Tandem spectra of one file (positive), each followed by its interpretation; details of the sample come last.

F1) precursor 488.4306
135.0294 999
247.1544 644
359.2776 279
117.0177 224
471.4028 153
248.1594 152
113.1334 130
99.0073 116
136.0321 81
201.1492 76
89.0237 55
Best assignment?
C28H58NO5+; most likely C28H54O5 as [M+NH4]+. No structure assigned. Retention time: 13.5 min.
Assigned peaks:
89.0237 C3H5O3+
99.0073 C4H3O3+
113.1334 C8H17+
117.0177 C4H5O4+
135.0294 C4H7O5+
201.1492 C11H21O3+
247.1544 C12H23O5+
359.2776 C20H39O5+
471.4028 C28H55O5+ (NH3 lost)

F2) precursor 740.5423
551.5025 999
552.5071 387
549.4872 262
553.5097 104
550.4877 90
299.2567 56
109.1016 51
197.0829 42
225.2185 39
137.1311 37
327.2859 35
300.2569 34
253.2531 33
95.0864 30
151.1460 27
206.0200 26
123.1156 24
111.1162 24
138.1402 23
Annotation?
Fragments are those of a phosphatidylglycerol (or its isomer BMP). Mass fits PG 32:0, C38H75O10P, as [M+NH4]+. Retention time: 13.5 min.
Assigned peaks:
109.1016 C8H13+
549.4872 C35H65O4+
551.5025 C35H67O4+

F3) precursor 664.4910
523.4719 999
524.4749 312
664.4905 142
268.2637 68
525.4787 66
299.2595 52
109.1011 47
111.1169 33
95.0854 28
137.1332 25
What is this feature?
[M+H]+ of PE 30:0, C35H70NO8P (rule-based lipid annotation). Retention time: 13.5 min.
Assigned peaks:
109.1011 C8H13+
268.2637 C17H34NO+
299.2595 C18H35O3+
523.4719 C33H63O4+
664.4905 precursor

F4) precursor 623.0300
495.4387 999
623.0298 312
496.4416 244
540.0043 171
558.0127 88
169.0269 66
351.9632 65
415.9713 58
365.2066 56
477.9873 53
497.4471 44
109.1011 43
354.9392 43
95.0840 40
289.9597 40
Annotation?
No confident match or formula. Retention time: 13.6 min.

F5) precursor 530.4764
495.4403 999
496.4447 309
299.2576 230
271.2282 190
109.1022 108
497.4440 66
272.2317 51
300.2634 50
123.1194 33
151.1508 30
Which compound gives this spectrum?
[M+NH4]+ of DG 13:0_15:0, C31H60O5 (rule-based lipid annotation). The spectrum gives chain length, not branching or attachment site. Retention time: 13.9 min.
Assigned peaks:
109.1022 C8H13+
271.2282 C16H31O3+
299.2576 C18H35O3+
495.4403 C31H59O4+ (H2O + NH3 lost)

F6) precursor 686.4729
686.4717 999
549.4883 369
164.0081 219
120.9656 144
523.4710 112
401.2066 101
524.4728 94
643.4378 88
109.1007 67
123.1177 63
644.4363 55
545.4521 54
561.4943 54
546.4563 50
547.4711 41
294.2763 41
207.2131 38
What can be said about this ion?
C35H70NNaO8P+; most likely C35H70NO8P as [M+Na]+. No structure assigned. Class: Glycerophospholipids. Retention time: 14.0 min.
Assigned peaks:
109.1007 C8H13+
123.1177 C9H15+
164.0081 C2H8NNaO4P+
294.2763 C17H37NNaO+
401.2066 C18H35NaO6P+
545.4521 C33H62NaO4+
547.4711 C33H64NaO4+
686.4717 precursor

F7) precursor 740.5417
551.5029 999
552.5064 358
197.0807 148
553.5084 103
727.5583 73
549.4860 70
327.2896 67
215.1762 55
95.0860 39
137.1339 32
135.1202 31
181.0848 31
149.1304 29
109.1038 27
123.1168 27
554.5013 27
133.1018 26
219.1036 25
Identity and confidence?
[M+NH4]+ of PG 32:0, C38H75O10P (rule-based lipid annotation). Only the total of carbons and double bonds is known. Retention time: 14.0 min.
Assigned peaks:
197.0807 C10H13O4+
327.2896 C20H39O3+
549.4860 C35H65O4+
551.5029 C35H67O4+

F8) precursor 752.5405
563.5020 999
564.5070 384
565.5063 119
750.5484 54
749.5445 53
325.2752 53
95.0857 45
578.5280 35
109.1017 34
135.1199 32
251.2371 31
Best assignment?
PG 33:1, C39H75O10P, [M+NH4]+; phosphatidylglycerol (or its isomer BMP) by its class-specific fragments. Retention time: 14.0 min.
Assigned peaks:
95.0857 C7H11+
325.2752 C20H37O3+
563.5020 C36H67O4+

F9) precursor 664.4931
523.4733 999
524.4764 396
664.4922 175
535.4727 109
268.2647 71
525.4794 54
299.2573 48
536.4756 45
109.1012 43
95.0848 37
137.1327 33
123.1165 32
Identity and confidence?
Fragments are those of a phosphatidylethanolamine. Mass fits PE 30:0, C35H70NO8P, as [M+H]+. Retention time: 14.0 min.
Assigned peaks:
109.1012 C8H13+
268.2647 C17H34NO+
299.2573 C18H35O3+
523.4733 C33H63O4+
535.4727 C34H63O4+
664.4922 precursor

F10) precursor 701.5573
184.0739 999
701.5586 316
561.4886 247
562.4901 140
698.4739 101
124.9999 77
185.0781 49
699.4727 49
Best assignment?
sphingomyelin; SM 34:2;O2; C39H77N2O6P; [M+H]+. Retention time: 14.3 min.
Assigned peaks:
124.9999 C2H6O4P+
184.0739 C5H15NO4P+
701.5586 precursor

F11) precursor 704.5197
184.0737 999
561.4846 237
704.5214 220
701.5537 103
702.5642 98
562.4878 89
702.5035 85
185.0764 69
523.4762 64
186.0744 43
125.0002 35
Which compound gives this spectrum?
PC 30:1, C38H74NO8P, [M+H]+; phosphatidylcholine by its class-specific fragments. Retention time: 15.9 min.
Assigned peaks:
184.0737 C5H15NO4P+
704.5214 precursor

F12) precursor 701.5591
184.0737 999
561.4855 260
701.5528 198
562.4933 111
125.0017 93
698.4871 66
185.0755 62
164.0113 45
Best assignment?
Fragments are those of a sphingomyelin. Mass fits SM 34:2;O2, C39H77N2O6P, as [M+H]+. Sum composition; the individual chains are not resolved. Retention time: 15.9 min.
Assigned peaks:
164.0113 C4H7NO4P+
184.0737 C5H15NO4P+
701.5528 precursor

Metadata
Species: Stenotrophomonas
Mass spectrometer: maXis 4G
Material: microbial isolate extract
Study: Subset of metabolome from diseased human lung for protocol example
